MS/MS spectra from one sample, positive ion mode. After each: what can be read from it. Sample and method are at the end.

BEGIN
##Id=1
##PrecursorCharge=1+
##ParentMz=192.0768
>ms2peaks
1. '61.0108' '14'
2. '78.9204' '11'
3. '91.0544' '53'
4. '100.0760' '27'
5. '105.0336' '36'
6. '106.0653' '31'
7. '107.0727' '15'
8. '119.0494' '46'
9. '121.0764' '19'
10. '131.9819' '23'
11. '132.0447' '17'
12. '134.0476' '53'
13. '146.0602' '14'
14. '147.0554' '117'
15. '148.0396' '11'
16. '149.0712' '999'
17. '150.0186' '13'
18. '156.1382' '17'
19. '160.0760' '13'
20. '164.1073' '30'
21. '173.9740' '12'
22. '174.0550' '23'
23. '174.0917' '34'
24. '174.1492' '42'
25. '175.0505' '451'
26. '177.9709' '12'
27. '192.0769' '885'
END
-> Ion formula C9H10N3O2+; adduct and structure open. Confidence 1.00. Eluted at 508 s.
Fragment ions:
- 192.0769: C9H10N3O2+ (precursor)
- 175.0505: C9H7N2O2+
- 149.0712: C8H9N2O+
- 147.0554: C8H7N2O+
- 119.0494: C8H7O+
- 91.0544: C7H7+

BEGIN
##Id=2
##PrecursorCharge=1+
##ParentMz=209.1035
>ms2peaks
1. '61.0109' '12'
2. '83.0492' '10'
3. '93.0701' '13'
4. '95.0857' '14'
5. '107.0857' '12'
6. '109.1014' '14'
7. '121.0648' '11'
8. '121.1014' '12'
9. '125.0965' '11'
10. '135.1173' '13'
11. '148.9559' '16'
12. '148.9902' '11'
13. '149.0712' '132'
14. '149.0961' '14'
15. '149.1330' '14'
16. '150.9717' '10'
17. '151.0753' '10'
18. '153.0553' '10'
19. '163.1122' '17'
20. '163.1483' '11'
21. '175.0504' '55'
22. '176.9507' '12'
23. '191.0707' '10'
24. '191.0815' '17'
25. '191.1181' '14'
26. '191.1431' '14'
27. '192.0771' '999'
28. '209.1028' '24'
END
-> Ion formula C9H13N4O2+; adduct and structure open. Confidence 0.97. Eluted at 508 s.
Fragment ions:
- 209.1028: C9H13N4O2+ (precursor)
- 192.0771: C9H10N3O2+
- 149.0712: C8H9N2O+

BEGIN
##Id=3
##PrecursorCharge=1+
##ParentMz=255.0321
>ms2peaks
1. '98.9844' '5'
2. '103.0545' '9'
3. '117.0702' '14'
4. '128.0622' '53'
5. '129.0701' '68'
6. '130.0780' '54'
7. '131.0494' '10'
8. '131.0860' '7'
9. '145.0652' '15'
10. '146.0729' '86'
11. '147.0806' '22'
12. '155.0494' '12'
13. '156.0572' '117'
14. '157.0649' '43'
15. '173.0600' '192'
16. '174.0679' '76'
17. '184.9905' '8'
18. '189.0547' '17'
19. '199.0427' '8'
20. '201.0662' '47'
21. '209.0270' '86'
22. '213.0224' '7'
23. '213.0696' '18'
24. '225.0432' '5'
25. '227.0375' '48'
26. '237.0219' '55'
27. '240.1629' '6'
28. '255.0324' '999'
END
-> Ion formula C11H11O5S+; adduct and structure open. Confidence 0.96. Eluted at 511 s.
Fragment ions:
- 255.0324: C11H11O5S+ (precursor)
- 237.0219: C11H9O4S+
- 227.0375: C10H11O4S+
- 209.0270: C10H9O3S+
- 199.0427: C9H11O3S+
- 189.0547: C11H9O3+
- 184.9905: C7H5O4S+
- 174.0679: C11H10O2+•
- 173.0600: C11H9O2+
- 157.0649: C11H9O+
- 156.0572: C11H8O+•
- 155.0494: C11H7O+
- 147.0806: C10H11O+
- 146.0729: C10H10O+•
- 145.0652: C10H9O+
- 131.0494: C9H7O+
- 130.0780: C10H10+•
- 129.0701: C10H9+
- 128.0622: C10H8+•
- 117.0702: C9H9+
- 103.0545: C8H7+

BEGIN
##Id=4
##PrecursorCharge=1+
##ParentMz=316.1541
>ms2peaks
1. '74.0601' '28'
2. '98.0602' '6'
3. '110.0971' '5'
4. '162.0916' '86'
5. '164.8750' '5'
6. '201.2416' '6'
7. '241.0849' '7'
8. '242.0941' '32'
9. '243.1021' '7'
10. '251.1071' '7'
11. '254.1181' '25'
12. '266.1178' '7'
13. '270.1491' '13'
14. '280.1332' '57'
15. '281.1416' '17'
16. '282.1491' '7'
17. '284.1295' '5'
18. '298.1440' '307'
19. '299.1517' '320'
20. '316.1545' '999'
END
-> Ion C18H22NO4+, likely [M+H]+ of C18H21NO4; structure open. Confidence 0.95. Eluted at 516 s.
Candidates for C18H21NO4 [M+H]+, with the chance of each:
- Codeine-N-oxide, COc1ccc2c3c1OC1C(O)C=CC4C(C2)[N+](C)([O-])CCC341 (27%)
- Cc1ccc2c3c1OC1C(=O)CCC4(O)C(C2)[N+](C)([O-])CCC314 (17%)
- none of these (56%)
Fragment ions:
- 316.1545: C18H22NO4+ (precursor)
- 299.1517: C18H21NO3+•
- 298.1440: C18H20NO3+
- 280.1332: C18H18NO2+
- 270.1491: C17H20NO2+
- 254.1181: C16H16NO2+
- 162.0916: C10H12NO+
- 74.0601: C3H8NO+

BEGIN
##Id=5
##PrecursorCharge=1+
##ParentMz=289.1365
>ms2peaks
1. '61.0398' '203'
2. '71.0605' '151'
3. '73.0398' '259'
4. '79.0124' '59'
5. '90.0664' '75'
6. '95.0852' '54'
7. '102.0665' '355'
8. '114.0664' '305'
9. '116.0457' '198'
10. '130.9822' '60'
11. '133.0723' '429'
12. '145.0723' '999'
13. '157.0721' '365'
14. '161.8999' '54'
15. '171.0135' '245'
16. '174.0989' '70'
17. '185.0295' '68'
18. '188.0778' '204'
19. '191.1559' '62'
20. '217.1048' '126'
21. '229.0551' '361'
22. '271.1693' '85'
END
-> Ion formula C8H17N8O4+; adduct and structure open. Confidence 0.98. Eluted at 522 s.
Fragment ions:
- 217.1048: C6H13N6O3+
- 188.0778: C5H10N5O3+
- 174.0989: C5H12N5O2+
- 157.0721: C5H9N4O2+
- 145.0723: C4H9N4O2+
- 116.0457: C3H6N3O2+
- 114.0664: C4H8N3O+
- 102.0665: C3H8N3O+
- 73.0398: C2H5N2O+
- 71.0605: C3H7N2+

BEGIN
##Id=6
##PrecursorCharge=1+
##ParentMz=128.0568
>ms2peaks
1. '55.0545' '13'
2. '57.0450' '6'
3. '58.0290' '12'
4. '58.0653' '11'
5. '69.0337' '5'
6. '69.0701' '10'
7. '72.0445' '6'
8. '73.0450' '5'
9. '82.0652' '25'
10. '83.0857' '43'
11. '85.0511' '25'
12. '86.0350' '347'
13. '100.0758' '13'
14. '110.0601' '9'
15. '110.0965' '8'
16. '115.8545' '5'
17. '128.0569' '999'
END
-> Ion C3H6N5O+, likely [M+H]+ of C3H5N5O; structure open. Confidence 0.96. Eluted at 542 s.
Candidates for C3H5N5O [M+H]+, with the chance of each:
- Ammeline, Nc1nc(N)nc(O)n1 (42%)
- none of these (58%)

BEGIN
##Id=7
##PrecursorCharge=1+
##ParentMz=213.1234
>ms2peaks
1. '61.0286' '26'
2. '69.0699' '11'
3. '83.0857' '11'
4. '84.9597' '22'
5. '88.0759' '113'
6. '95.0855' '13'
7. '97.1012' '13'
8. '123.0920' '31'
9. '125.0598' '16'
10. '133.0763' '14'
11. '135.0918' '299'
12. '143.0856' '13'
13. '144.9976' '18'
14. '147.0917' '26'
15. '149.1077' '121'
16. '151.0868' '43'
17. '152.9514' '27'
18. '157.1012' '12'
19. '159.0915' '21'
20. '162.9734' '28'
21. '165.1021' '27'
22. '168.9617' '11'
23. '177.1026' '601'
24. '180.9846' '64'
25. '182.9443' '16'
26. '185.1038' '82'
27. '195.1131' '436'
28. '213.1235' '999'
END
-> Ion C10H17N2O3+, likely [M+H]+ of C10H16N2O3; structure open. Confidence 0.97. Eluted at 548 s.
Candidates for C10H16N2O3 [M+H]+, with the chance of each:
- Cc1cnc(C)c(CC(O)C(O)CO)n1 (in silico) (8%)
- 4-(5,6-dimethylpyrazin-2-yl)butane-1,2,3-triol, Cc1ncc(CC(O)C(O)CO)nc1C (7%)
- Cc1cnc(CC(O)C(O)CO)c(C)n1 (in silico) (4%)
- none of these (81%)
Fragment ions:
- 213.1235: C10H17N2O3+ (precursor)
- 195.1131: C10H15N2O2+
- 177.1026: C10H13N2O+
- 165.1021: C9H13N2O+
- 151.0868: C8H11N2O+
- 149.1077: C9H13N2+
- 147.0917: C9H11N2+
- 135.0918: C8H11N2+
- 123.0920: C7H11N2+
- 88.0759: C4H10NO+
- 61.0286: C2H5O2+

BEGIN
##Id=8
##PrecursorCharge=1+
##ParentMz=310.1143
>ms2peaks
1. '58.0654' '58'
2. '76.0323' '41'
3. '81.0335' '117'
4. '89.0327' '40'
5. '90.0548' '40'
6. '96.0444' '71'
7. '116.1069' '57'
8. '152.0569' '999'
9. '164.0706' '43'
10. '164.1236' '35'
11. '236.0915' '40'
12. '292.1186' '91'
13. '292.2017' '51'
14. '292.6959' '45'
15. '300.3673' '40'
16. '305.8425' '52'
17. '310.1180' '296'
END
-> Ion C12H16N5O5+, likely [M+H]+ of C12H15N5O5; structure open. Confidence 0.93. Eluted at 555 s.
Fragment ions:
- 310.1180: C12H16N5O5+ (precursor)
- 164.0706: C9H10NO2+
- 152.0569: C5H6N5O+
- 96.0444: C5H6NO+
- 81.0335: C5H5O+
- 58.0654: C3H8N+

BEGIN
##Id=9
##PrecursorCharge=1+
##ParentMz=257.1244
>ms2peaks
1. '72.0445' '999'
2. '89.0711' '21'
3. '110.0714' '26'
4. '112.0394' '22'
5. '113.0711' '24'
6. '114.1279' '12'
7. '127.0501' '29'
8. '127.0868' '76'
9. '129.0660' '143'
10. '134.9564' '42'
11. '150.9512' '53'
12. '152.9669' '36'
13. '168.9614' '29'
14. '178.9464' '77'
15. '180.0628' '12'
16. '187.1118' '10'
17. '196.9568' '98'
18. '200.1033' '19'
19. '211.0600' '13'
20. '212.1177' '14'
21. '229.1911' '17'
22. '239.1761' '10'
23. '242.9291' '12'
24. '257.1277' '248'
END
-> Ion formula C10H17N4O4+; adduct and structure open. Confidence 0.99. Eluted at 559 s.
Fragment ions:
- 257.1277: C10H17N4O4+ (precursor)
- 129.0660: C5H9N2O2+
- 127.0868: C6H11N2O+
- 72.0445: C3H6NO+

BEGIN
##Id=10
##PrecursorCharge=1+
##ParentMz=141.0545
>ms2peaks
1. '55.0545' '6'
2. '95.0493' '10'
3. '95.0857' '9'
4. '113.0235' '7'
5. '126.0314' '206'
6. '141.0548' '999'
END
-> Ion C7H9O3+, likely [M+H]+ of C7H8O3; structure open. Class: Pyrans. Confidence 1.00. Eluted at 585 s.
Candidates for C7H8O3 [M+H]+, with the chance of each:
- Ethyl maltol, CCc1occc(=O)c1O (38%)
- 3-ethyl-5-hydroxypyran-4-one, CCc1cocc(O)c1=O (9%)
- 2,6-dihydroxy-4-methylcyclohexa-2,5-dien-1-one, CC1C=C(O)C(=O)C(O)=C1 (5%)
- 3-Methoxycatechol, COc1cccc(O)c1O (4%)
- none of these (44%)
Fragment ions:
- 141.0548: C7H9O3+ (precursor)
- 126.0314: C6H6O3+•
- 95.0493: C6H7O+

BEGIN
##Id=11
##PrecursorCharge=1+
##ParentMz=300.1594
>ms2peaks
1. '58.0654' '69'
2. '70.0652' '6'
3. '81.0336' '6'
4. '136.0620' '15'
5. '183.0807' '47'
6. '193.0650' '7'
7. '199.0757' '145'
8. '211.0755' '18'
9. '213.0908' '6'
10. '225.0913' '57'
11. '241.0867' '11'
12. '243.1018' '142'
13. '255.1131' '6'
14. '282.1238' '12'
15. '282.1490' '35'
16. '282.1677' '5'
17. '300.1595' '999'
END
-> Ion C18H22NO3+, likely [M+H]+ of C18H21NO3; structure open. Class: Morphinans. Confidence 1.00. Eluted at 594 s.
Candidates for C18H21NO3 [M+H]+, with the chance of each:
- Codeine, COc1ccc2c3c1OC1C(O)C=CC4C(C2)N(C)CCC341 (27%)
- COC1=CCC2C3Cc4ccc(O)c5c4C2(CCN3C)C1O5 (13%)
- COc1ccc2c3c1OC1C(O)C=CC4C(C)N(C)C2CC341 (12%)
- COc1cc2c(c3c1O3)CC1C3C=CC(O)CC23CCN1C (9%)
- Pseudocodeine, COc1ccc2c3c1OC1C=CC(O)C4C(C2)N(C)CCC314 (8%)
- none of these (31%)
Fragment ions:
- 300.1595: C18H22NO3+ (precursor)
- 282.1490: C18H20NO2+
- 243.1018: C15H15O3+
- 241.0867: C15H13O3+
- 225.0913: C15H13O2+
- 211.0755: C14H11O2+
- 199.0757: C13H11O2+
- 183.0807: C13H11O+
- 81.0336: C5H5O+
- 70.0652: C4H8N+
- 58.0654: C3H8N+

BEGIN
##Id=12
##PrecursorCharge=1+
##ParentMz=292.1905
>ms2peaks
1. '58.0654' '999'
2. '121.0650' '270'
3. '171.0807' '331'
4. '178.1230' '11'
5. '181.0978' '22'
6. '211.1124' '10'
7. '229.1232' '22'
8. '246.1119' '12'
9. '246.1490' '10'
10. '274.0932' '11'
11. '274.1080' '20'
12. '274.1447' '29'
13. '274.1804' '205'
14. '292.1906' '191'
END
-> Tentative composition C17H26NO3+. Confidence 0.54. Eluted at 597 s.
Candidates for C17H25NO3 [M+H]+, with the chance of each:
- COc1ccc(C(CN(C)C)C2(O)CCC(=O)CC2)cc1 (10%)
- COc1ccc(C(CN(C)C)C2(O)C=CCC(O)C2)cc1 (5%)
- COc1ccc(C(CN(C)C)C2(O)CCCCC2=O)cc1 (4%)
- none of these (81%)
Fragment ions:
- 292.1906: C17H26NO3+ (precursor)
- 274.1804: C17H24NO2+
- 121.0650: C8H9O+
- 58.0654: C3H8N+

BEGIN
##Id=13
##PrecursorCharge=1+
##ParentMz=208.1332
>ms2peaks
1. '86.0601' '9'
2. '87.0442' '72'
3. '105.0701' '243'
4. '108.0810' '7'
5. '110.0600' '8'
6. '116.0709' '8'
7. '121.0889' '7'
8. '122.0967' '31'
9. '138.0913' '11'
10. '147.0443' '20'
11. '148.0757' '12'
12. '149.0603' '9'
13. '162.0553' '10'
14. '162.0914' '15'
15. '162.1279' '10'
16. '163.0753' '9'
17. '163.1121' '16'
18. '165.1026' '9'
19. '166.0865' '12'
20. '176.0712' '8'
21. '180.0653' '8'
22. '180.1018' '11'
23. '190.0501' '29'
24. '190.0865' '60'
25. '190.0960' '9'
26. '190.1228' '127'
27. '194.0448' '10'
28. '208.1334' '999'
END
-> Ion formula C12H18NO2+; adduct and structure open. Confidence 0.99. Eluted at 609 s.
Fragment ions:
- 208.1334: C12H18NO2+ (precursor)
- 190.1228: C12H16NO+
- 180.1018: C10H14NO2+
- 166.0865: C9H12NO2+
- 163.1121: C11H15O+
- 162.1279: C11H16N+
- 162.0914: C10H12NO+
- 148.0757: C9H10NO+
- 138.0913: C8H12NO+
- 122.0967: C8H12N+
- 105.0701: C8H9+
- 87.0442: C4H7O2+

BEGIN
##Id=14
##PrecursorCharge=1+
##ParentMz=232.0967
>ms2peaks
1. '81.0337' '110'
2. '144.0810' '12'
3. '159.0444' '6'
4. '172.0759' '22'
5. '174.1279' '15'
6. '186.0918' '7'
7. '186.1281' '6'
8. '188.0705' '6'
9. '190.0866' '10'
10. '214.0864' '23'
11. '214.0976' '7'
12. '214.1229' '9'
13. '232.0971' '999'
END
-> Ion formula C13H14NO3+; adduct and structure open. Confidence 0.97. Eluted at 624 s.
Fragment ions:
- 232.0971: C13H14NO3+ (precursor)
- 214.0864: C13H12NO2+
- 190.0866: C11H12NO2+
- 188.0705: C11H10NO2+
- 186.0918: C12H12NO+
- 172.0759: C11H10NO+
- 159.0444: C10H7O2+
- 144.0810: C10H10N+
- 81.0337: C5H5O+

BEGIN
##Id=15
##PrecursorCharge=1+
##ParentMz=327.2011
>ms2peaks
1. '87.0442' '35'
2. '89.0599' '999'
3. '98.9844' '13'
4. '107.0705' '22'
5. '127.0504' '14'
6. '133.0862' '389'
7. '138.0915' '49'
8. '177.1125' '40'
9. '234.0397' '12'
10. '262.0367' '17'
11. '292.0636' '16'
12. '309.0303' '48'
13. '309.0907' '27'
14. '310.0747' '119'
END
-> [M+H]+ of C14H30O8: heptaethylene glycol, OCCOCCOCCOCCOCCOCCOCCO, or an isomer much like it. Confidence 0.93. Eluted at 626 s.
Candidates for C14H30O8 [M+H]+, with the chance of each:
- heptaethylene glycol, OCCOCCOCCOCCOCCOCCOCCO (48%)
- none of these (52%)
Fragment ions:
- 177.1125: C8H17O4+
- 133.0862: C6H13O3+
- 89.0599: C4H9O2+

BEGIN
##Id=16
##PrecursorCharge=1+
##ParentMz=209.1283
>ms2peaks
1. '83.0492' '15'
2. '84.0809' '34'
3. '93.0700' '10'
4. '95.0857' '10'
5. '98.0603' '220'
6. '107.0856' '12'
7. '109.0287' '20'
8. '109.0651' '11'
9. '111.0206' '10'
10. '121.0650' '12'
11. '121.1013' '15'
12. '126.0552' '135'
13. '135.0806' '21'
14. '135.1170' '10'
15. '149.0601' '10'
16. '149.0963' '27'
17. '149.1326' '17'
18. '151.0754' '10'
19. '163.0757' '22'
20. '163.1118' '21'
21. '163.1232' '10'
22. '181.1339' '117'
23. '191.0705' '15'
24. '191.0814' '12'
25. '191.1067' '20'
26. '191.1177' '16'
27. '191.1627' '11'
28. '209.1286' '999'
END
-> Ion formula C11H17N2O2+; adduct and structure open. Confidence 0.93. Eluted at 644 s.
Fragment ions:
- 209.1286: C11H17N2O2+ (precursor)
- 191.1177: C11H15N2O+
- 181.1339: C10H17N2O+
- 163.1232: C10H15N2+
- 163.0757: C10H11O2+
- 151.0754: C9H11O2+
- 149.0963: C10H13O+
- 149.0601: C9H9O2+
- 135.1170: C10H15+
- 135.0806: C9H11O+
- 126.0552: C6H8NO2+
- 121.1013: C9H13+
- 121.0650: C8H9O+
- 109.0651: C7H9O+
- 109.0287: C6H5O2+
- 107.0856: C8H11+
- 98.0603: C5H8NO+
- 95.0857: C7H11+
- 93.0700: C7H9+
- 84.0809: C5H10N+
- 83.0492: C5H7O+

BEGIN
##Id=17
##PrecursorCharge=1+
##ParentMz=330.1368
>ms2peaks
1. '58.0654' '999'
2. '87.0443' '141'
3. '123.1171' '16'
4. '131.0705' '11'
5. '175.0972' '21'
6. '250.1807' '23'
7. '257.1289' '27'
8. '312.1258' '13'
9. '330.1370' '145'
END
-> Tentative composition C15H24NO5S+. Confidence 0.63. Eluted at 645 s.
Candidates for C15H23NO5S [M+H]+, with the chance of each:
- CN(C)CC1CCCCC1(O)c1cccc(OS(=O)(=O)O)c1 (14%)
- none of these (86%)
Fragment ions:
- 330.1370: C15H24NO5S+ (precursor)
- 87.0443: C4H7O2+
- 58.0654: C3H8N+

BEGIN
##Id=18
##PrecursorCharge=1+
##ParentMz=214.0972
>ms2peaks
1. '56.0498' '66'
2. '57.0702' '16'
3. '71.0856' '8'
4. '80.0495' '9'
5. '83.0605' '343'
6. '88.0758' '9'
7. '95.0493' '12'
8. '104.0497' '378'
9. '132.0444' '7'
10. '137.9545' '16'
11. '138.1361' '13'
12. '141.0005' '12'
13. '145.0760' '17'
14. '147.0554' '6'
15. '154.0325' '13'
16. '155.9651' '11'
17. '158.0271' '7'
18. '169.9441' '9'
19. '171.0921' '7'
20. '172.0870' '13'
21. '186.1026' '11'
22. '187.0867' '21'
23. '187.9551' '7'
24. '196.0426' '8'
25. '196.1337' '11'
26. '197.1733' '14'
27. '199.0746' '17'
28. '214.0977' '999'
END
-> Ion formula C12H12N3O+; adduct and structure open. Confidence 0.99. Eluted at 649 s.
Candidates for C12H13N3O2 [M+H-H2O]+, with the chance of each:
- 4-Formylaminoantipyrine, Cc1c(NC=O)c(=O)n(-c2ccccc2)n1C (30%)
- none of these (70%)
Fragment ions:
- 214.0977: C12H12N3O+ (precursor)
- 187.0867: C11H11N2O+
- 145.0760: C9H9N2+
- 104.0497: C7H6N+
- 83.0605: C4H7N2+
- 56.0498: C3H6N+

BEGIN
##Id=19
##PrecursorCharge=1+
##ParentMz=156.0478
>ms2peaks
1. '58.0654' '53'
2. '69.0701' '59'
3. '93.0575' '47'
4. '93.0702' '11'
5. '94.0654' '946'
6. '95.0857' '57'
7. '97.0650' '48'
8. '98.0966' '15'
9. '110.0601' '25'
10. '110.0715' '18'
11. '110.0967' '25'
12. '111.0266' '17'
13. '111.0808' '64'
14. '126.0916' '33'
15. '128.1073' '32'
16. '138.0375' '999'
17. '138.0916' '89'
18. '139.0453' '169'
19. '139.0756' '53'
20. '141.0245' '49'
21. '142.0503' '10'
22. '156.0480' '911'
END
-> Ion C7H10NOS+, likely [M+H]+ of C7H9NOS; structure open. Confidence 0.88. Eluted at 650 s.
Candidates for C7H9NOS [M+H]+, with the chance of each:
- N-(2-methylsulfanylphenyl)hydroxylamine, CSc1ccccc1NO (34%)
- 2-methylsulfinylaniline, CS(=O)c1ccccc1N (4%)
- none of these (62%)
Fragment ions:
- 156.0480: C7H10NOS+ (precursor)
- 139.0453: C7H9NS+•
- 138.0375: C7H8NS+
- 97.0650: C6H9O+
- 94.0654: C6H8N+
- 69.0701: C5H9+
- 58.0654: C3H8N+

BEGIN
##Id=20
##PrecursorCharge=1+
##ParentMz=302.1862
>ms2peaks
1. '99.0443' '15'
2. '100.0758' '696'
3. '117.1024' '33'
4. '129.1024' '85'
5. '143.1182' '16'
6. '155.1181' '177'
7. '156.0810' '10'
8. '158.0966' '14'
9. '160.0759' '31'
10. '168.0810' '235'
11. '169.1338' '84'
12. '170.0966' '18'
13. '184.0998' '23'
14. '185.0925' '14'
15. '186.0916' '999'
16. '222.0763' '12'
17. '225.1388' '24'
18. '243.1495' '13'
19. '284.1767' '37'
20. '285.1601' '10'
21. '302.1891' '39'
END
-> Ion C17H24N3O2+, likely [M+H]+ of C17H23N3O2; structure open. Confidence 0.83. Eluted at 652 s.
Fragment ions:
- 302.1891: C17H24N3O2+ (precursor)
- 186.0916: C12H12NO+
- 169.1338: C9H17N2O+
- 168.0810: C12H10N+
- 155.1181: C8H15N2O+
- 129.1024: C6H13N2O+
- 100.0758: C5H10NO+

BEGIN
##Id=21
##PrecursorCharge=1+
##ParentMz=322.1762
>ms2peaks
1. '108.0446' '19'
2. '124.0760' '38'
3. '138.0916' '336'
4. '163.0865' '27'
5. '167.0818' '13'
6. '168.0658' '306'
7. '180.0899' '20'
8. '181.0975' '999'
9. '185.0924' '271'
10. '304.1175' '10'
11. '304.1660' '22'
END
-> C16H24N3O4+ fits the precursor and fragments; [M+H]+ of C16H23N3O4. Structure not assigned. Eluted at 653 s.
Fragment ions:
- 185.0924: C8H13N2O3+
- 181.0975: C9H13N2O2+
- 168.0658: C8H10NO3+
- 138.0916: C8H12NO+

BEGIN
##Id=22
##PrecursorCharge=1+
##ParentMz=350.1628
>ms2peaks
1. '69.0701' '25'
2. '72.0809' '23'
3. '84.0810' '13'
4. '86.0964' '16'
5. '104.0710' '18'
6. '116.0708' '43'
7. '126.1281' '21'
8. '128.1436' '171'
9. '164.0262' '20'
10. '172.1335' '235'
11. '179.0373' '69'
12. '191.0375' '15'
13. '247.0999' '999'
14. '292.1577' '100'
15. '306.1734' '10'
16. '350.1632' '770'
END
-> Ion C18H25ClN3O2+, likely [M+H]+ of C18H24ClN3O2; structure open. Class: Quinolines and derivatives. Confidence 0.99. Eluted at 669 s.
Candidates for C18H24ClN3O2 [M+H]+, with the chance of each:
- CCN(CCCC(C)Nc1ccnc2cc(Cl)ccc12)CC(=O)O (in silico) (19%)
- none of these (81%)
Fragment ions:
- 350.1632: C18H25ClN3O2+ (precursor)
- 292.1577: C16H23ClN3+
- 247.0999: C14H16ClN2+
- 179.0373: C9H8ClN2+
- 172.1335: C9H18NO2+
- 128.1436: C8H18N+
- 116.0708: C5H10NO2+

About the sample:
MS platform: Q Exactive HF
This injection: extract: solid-phase extraction (HLB disk), acetonitrile/water 10:90; material: river surface water; method: LC-HRMS Q Exactive HF, positive mode; setting: river, Luxembourg monitoring
Dataset: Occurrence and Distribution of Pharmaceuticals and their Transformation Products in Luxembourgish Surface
